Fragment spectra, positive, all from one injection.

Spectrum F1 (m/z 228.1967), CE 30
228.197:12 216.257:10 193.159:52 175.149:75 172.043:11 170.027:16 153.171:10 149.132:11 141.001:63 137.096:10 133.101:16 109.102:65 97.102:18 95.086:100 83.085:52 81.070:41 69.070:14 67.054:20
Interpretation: The ion is C13H26NO2+. Confidence 1.00. It comes off at 5.8 min.
Peak formulas, by exact mass: 67.054: C5H7+ loss of C8H19NO2 | 69.070: C5H9+ loss of C8H17NO2 | 81.070: C6H9+ loss of C7H17NO2 | 83.085: C6H11+ loss of C7H15NO2 | 95.086: C7H11+ loss of C6H15NO2 | 97.102: C7H13+ loss of C6H13NO2 | 109.102: C8H13+ loss of C5H13NO2 | 133.101: C10H13+ loss of C3H13NO2 | 149.132: C11H17+ loss of C2H9NO2 | 175.149: C13H19+ loss of 2 H2O + NH3 | 193.159: C13H21O+ loss of H2O + NH3 | 228.197: C13H26NO2+ precursor

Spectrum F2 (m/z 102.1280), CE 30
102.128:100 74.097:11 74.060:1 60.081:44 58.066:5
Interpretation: The ion is C6H16N+. Confidence 1.00. It comes off at 5.9 min.
Peak formulas, by exact mass: 58.066: C3H8N+ loss of C3H8 | 60.081: C3H10N+ loss of C3H6 | 74.097: C4H12N+ loss of C2H4 | 102.128: C6H16N+ precursor

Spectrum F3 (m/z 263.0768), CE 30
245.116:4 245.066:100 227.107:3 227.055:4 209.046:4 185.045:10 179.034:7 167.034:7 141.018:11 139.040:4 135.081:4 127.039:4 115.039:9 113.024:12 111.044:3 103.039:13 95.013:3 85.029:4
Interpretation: The ion is C10H15O8+. Confidence 0.94. It comes off at 5.9 min.
Peak formulas, by exact mass: 103.039: C4H7O3+ loss of C6H8O5 | 113.024: C5H5O3+ loss of C5H10O5 | 115.039: C5H7O3+ loss of C5H8O5 | 141.018: C6H5O4+ loss of C4H10O4 | 167.034: C8H7O4+ loss of C2H8O4 | 179.034: C9H7O4+ loss of CH8O4 | 185.045: C8H9O5+ loss of C2H6O3 | 209.046: C10H9O5+ loss of 3 H2O | 227.055: C10H11O6+ loss of 2 H2O | 245.066: C10H13O7+ loss of H2O

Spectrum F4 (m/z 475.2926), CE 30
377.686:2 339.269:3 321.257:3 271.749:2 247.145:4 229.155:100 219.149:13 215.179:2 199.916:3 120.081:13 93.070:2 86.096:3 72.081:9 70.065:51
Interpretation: Likely formula C25H38N4O5 ([M+H]+, ion C25H39N4O5+). Class: Polypeptides. Confidence 0.99. It comes off at 5.9 min.
Possible structures for C25H38N4O5 [M+H]+ (probability): 8% CCC(C)C(NC(=O)C1CCCN1C(=O)C(Cc1ccccc1)NC(=O)C(N)C(C)C)C(=O)O (in silico) | 7% CC(C)CC(NC(=O)C1CCCN1C(=O)C(Cc1ccccc1)NC(=O)C(N)C(C)C)C(=O)O (in silico) | 85% something else
Peak formulas, by exact mass: 70.065: C4H8N+ | 72.081: C4H10N+ | 120.081: C8H10N+ | 219.149: C13H19N2O+ | 229.155: C11H21N2O3+

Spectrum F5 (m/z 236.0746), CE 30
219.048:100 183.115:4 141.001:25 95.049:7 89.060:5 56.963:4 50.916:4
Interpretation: Best structure, with high confidence: Diphenylsulfone, O=S(=O)(c1ccccc1)c1ccccc1 (C12H10O2S, [M+NH4]+). Confidence 0.95. It comes off at 5.9 min.
Possible structures for C12H10O2S [M+NH4]+ (probability): 95% Diphenylsulfone, O=S(=O)(c1ccccc1)c1ccccc1 | 5% something else
Peak formulas, by exact mass: 95.049: C6H7O+ loss of C6H7NOS | 141.001: C6H5O2S+ from *S(=O)(=O)c1ccccc1 | 219.048: C12H11O2S+ loss of NH3

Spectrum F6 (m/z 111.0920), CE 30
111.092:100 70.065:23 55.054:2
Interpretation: The ion is C6H11N2+. Confidence 1.00. It comes off at 5.9 min.
Peak formulas, by exact mass: 55.054: C4H7+ loss of C2H4N2 | 70.065: C4H8N+ loss of C2H3N | 111.092: C6H11N2+ precursor

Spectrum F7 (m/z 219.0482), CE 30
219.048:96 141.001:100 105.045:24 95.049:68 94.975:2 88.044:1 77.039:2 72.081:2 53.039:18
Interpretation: Likely formula C12H10O2S ([M+H]+, ion C12H11O2S+). Confidence 1.00. It comes off at 5.9 min.
Possible structures for C12H10O2S [M+H]+ (probability): 45% Diphenylsulfone, O=S(=O)(c1ccccc1)c1ccccc1 | 55% something else
Peak formulas, by exact mass: 53.039: C4H5+ loss of C8H6O2S | 95.049: C6H7O+ loss of C6H4OS | 141.001: C6H5O2S+ loss of C6H6 | 219.048: C12H11O2S+ precursor

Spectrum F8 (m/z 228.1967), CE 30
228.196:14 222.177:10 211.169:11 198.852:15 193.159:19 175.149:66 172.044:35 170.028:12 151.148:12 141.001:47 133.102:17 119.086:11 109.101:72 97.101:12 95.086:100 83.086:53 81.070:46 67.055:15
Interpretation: The ion is C13H26NO2+. Confidence 1.00. It comes off at 5.9 min.
Peak formulas, by exact mass: 67.055: C5H7+ loss of C8H19NO2 | 81.070: C6H9+ loss of C7H17NO2 | 83.086: C6H11+ loss of C7H15NO2 | 95.086: C7H11+ loss of C6H15NO2 | 97.101: C7H13+ loss of C6H13NO2 | 109.101: C8H13+ loss of C5H13NO2 | 119.086: C9H11+ loss of C4H15NO2 | 133.102: C10H13+ loss of C3H13NO2 | 151.148: C11H19+ loss of C2H7NO2 | 175.149: C13H19+ loss of 2 H2O + NH3 | 193.159: C13H21O+ loss of H2O + NH3 | 228.196: C13H26NO2+ precursor

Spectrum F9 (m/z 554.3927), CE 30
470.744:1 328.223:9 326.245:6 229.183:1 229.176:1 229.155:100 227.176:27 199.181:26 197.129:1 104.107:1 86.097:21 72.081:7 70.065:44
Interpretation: Likely formula C28H51N5O6 ([M+H]+, ion C28H52N5O6+). Class: Polypeptides. Confidence 0.96. It comes off at 5.9 min.
Peak formulas, by exact mass: 70.065: C4H8N+ | 72.081: C4H10N+ | 86.097: C5H12N+ | 199.181: C11H23N2O+ | 227.176: C12H23N2O2+ | 229.155: C11H21N2O3+ | 326.245: C17H32N3O3+ | 328.223: C16H30N3O4+

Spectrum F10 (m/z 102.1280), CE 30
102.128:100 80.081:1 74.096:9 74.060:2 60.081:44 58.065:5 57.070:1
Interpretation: The ion is C6H16N+. Class: Organonitrogen compounds. Confidence 1.00. It comes off at 5.9 min.
Peak formulas, by exact mass: 58.065: C3H8N+ loss of C3H8 | 60.081: C3H10N+ loss of C3H6 | 74.096: C4H12N+ loss of C2H4 | 102.128: C6H16N+ precursor

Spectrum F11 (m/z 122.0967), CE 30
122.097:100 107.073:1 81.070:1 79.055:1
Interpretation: The ion is C8H12N+. Confidence 1.00. It comes off at 5.9 min.
Peak formulas, by exact mass: 79.055: C6H7+ loss of C2H5N | 81.070: C6H9+ loss of C2H3N | 107.073: C7H9N+• | 122.097: C8H12N+ precursor

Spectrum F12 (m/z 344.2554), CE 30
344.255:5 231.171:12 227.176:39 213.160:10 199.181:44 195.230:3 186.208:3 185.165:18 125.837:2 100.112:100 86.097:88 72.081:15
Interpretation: Likely formula C17H33N3O4 ([M+H]+, ion C17H34N3O4+). Confidence 0.98. It comes off at 5.9 min.
Peak formulas, by exact mass: 72.081: C4H10N+ | 86.097: C5H12N+ | 100.112: C6H14N+ | 185.165: C10H21N2O+ loss of C7H13NO3 | 199.181: C11H23N2O+ loss of C6H11NO3 | 213.160: C11H21N2O2+ loss of C6H13NO2 | 227.176: C12H23N2O2+ loss of C5H11NO2 | 231.171: C11H23N2O3+ loss of C6H11NO | 344.255: C17H34N3O4+ precursor

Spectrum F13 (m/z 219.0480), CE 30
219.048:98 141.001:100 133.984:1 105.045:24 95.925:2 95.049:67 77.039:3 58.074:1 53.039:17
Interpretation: Likely formula C12H10O2S ([M+H]+, ion C12H11O2S+). Class: Benzene and substituted derivatives. Confidence 1.00. It comes off at 5.9 min.
Possible structures for C12H10O2S [M+H]+ (probability): 45% Diphenylsulfone, O=S(=O)(c1ccccc1)c1ccccc1 | 55% something else
Peak formulas, by exact mass: 53.039: C4H5+ loss of C8H6O2S | 95.049: C6H7O+ loss of C6H4OS | 141.001: C6H5O2S+ loss of C6H6 | 219.048: C12H11O2S+ precursor

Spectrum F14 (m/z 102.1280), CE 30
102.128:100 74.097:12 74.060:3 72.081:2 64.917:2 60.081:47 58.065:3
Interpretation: The ion is C6H16N+. Class: Organonitrogen compounds. Confidence 1.00. It comes off at 6.0 min.
Peak formulas, by exact mass: 58.065: C3H8N+ loss of C3H8 | 60.081: C3H10N+ loss of C3H6 | 72.081: C4H10N+ loss of C2H6 | 74.097: C4H12N+ loss of C2H4 | 102.128: C6H16N+ precursor

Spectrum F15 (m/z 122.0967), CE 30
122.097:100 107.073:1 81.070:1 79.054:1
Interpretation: The ion is C8H12N+. Confidence 1.00. It comes off at 6.0 min.
Peak formulas, by exact mass: 79.054: C6H7+ loss of C2H5N | 81.070: C6H9+ loss of C2H3N | 107.073: C7H9N+• | 122.097: C8H12N+ precursor

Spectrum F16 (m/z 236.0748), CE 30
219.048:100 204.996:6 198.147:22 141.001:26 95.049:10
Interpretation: Best structure, with high confidence: Diphenylsulfone, O=S(=O)(c1ccccc1)c1ccccc1 (C12H10O2S, [M+NH4]+). Confidence 0.94. It comes off at 6.0 min.
Possible structures for C12H10O2S [M+NH4]+ (probability): 94% Diphenylsulfone, O=S(=O)(c1ccccc1)c1ccccc1 | 6% something else
Peak formulas, by exact mass: 95.049: C6H7O+ loss of C6H7NOS | 141.001: C6H5O2S+ from *S(=O)(=O)c1ccccc1 | 219.048: C12H11O2S+ loss of NH3

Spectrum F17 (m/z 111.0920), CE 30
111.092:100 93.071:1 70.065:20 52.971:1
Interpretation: The ion is C6H11N2+. Confidence 0.99. It comes off at 6.0 min.
Peak formulas, by exact mass: 70.065: C4H8N+ loss of C2H3N | 111.092: C6H11N2+ precursor

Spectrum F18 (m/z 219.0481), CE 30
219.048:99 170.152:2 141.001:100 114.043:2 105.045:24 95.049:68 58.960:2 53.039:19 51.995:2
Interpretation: The ion is C12H11O2S+. Confidence 1.00. It comes off at 6.0 min.
Peak formulas, by exact mass: 53.039: C4H5+ loss of C8H6O2S | 95.049: C6H7O+ loss of C6H4OS | 141.001: C6H5O2S+ loss of C6H6 | 219.048: C12H11O2S+ precursor

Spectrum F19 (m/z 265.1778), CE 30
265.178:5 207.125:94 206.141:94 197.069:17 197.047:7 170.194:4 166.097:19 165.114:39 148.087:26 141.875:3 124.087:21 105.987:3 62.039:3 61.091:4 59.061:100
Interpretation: The ion is C12H21N6O+. Another ion of the same compound would help confirm this. Confidence 0.95. It comes off at 6.0 min.
Peak formulas, by exact mass: 59.061: C2H7N2+ | 124.087: C6H10N3+ loss of C6H11N3O | 148.087: C8H10N3+ loss of C4H11N3O | 165.114: C8H13N4+ loss of C4H8N2O | 166.097: C8H12N3O+ loss of C4H9N3 | 206.141: C10H16N5+ loss of C2H5NO | 207.125: C10H15N4O+ loss of C2H6N2 | 265.178: C12H21N6O+ precursor

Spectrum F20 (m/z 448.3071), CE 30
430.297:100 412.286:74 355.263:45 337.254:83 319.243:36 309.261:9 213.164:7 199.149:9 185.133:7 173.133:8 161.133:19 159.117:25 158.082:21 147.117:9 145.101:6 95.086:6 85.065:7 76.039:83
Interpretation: The ion is C26H42NO5+. Confidence 1.00. It comes off at 6.0 min.
Peak formulas, by exact mass: 76.039: C2H6NO2+ | 85.065: C5H9O+ | 95.086: C7H11+ | 145.101: C11H13+ | 147.117: C11H15+ | 158.082: C7H12NO3+ | 159.117: C12H15+ | 161.133: C12H17+ | 173.133: C13H17+ | 185.133: C14H17+ | 199.149: C15H19+ | 213.164: C16H21+ | 319.243: C24H31+ loss of C2H11NO5 | 337.254: C24H33O+ loss of C2H9NO4 | 412.286: C26H38NO3+ loss of 2 H2O | 430.297: C26H40NO4+ loss of H2O

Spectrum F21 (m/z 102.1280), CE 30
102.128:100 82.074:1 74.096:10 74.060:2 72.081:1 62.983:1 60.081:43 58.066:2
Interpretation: The ion is C6H16N+. Confidence 1.00. It comes off at 6.0 min.
Peak formulas, by exact mass: 58.066: C3H8N+ loss of C3H8 | 60.081: C3H10N+ loss of C3H6 | 74.096: C4H12N+ loss of C2H4 | 102.128: C6H16N+ precursor

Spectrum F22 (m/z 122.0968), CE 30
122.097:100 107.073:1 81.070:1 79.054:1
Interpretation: The ion is C8H12N+. Confidence 1.00. It comes off at 6.0 min.
Peak formulas, by exact mass: 79.054: C6H7+ loss of C2H5N | 81.070: C6H9+ loss of C2H3N | 107.073: C7H9N+• | 122.097: C8H12N+ precursor

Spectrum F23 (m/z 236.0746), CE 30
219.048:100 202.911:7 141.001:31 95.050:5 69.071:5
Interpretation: Best structure, with high confidence: Diphenylsulfone, O=S(=O)(c1ccccc1)c1ccccc1 (C12H10O2S, [M+NH4]+). Confidence 0.95. It comes off at 6.1 min.
Possible structures for C12H10O2S [M+NH4]+ (probability): 95% Diphenylsulfone, O=S(=O)(c1ccccc1)c1ccccc1 | 5% something else
Peak formulas, by exact mass: 95.050: C6H7O+ loss of C6H7NOS | 141.001: C6H5O2S+ from *S(=O)(=O)c1ccccc1 | 219.048: C12H11O2S+ loss of NH3

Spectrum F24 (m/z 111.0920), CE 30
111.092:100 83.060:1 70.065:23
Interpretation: The ion is C6H11N2+. Confidence 1.00. It comes off at 6.1 min.
Peak formulas, by exact mass: 70.065: C4H8N+ loss of C2H3N | 111.092: C6H11N2+ precursor

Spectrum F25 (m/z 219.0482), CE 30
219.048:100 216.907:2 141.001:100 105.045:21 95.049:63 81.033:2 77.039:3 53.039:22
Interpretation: The ion is C12H11O2S+. Confidence 1.00. It comes off at 6.1 min.
Peak formulas, by exact mass: 53.039: C4H5+ loss of C8H6O2S | 95.049: C6H7O+ loss of C6H4OS | 141.001: C6H5O2S+ loss of C6H6 | 219.048: C12H11O2S+ precursor

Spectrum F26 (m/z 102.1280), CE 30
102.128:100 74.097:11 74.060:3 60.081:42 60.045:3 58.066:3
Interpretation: The ion is C6H16N+. Confidence 1.00. It comes off at 6.1 min.
Peak formulas, by exact mass: 58.066: C3H8N+ loss of C3H8 | 60.081: C3H10N+ loss of C3H6 | 74.097: C4H12N+ loss of C2H4 | 102.128: C6H16N+ precursor

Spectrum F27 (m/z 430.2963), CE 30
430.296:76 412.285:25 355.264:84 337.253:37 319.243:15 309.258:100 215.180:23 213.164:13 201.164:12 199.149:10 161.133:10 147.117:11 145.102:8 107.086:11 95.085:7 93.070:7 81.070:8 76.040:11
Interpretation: The ion is C26H40NO4+. Confidence 0.99. It comes off at 6.1 min.
Peak formulas, by exact mass: 76.040: C2H6NO2+ | 81.070: C6H9+ | 93.070: C7H9+ | 95.085: C7H11+ | 107.086: C8H11+ | 145.102: C11H13+ | 147.117: C11H15+ | 161.133: C12H17+ | 199.149: C15H19+ | 201.164: C15H21+ | 213.164: C16H21+ | 215.180: C16H23+ | 309.258: C23H33+ loss of C3H7NO4 | 319.243: C24H31+ loss of C2H9NO4 | 337.253: C24H33O+ loss of C2H7NO3 | 355.264: C24H35O2+ loss of C2H5NO2 | 412.285: C26H38NO3+ loss of H2O | 430.296: C26H40NO4+ precursor

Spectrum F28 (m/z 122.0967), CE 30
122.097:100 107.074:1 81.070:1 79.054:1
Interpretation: The ion is C8H12N+. Confidence 1.00. It comes off at 6.1 min.
Peak formulas, by exact mass: 79.054: C6H7+ loss of C2H5N | 81.070: C6H9+ loss of C2H3N | 107.074: C7H9N+• | 122.097: C8H12N+ precursor

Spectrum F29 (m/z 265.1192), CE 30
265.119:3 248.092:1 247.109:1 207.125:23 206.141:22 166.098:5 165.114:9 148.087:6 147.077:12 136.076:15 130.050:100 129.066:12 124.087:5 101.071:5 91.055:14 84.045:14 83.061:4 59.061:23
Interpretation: Formula C13H16N2O4, ion [M+H]+. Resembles Phenylacetylglutamine (NC(=O)CCC(NC(=O)Cc1ccccc1)C(=O)O) but not peak for peak; possibly an isomer. It comes off at 6.1 min.
Peak formulas, by exact mass: 83.061: C4H7N2+ loss of C9H10O4 | 84.045: C4H6NO+ loss of C9H11NO3 | 91.055: C7H7+ loss of C6H10N2O4 | 101.071: C4H9N2O+ loss of C9H8O3 | 129.066: C5H9N2O2+ loss of C8H8O2 | 130.050: C5H8NO3+ loss of C8H9NO | 136.076: C8H10NO+ loss of C5H7NO3 | 147.077: C5H11N2O3+ loss of C8H6O | 247.109: C13H15N2O3+ loss of H2O | 248.092: C13H14NO4+ loss of NH3 | 265.119: C13H17N2O4+ precursor

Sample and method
Organism: Homo sapiens
MS platform: Thermo Q Exactive Plus Orbitrap
Sample: time: time point 6; material: jejunum lumen supernatant; method: HILIC, positive mode; factor: Time point 6
Data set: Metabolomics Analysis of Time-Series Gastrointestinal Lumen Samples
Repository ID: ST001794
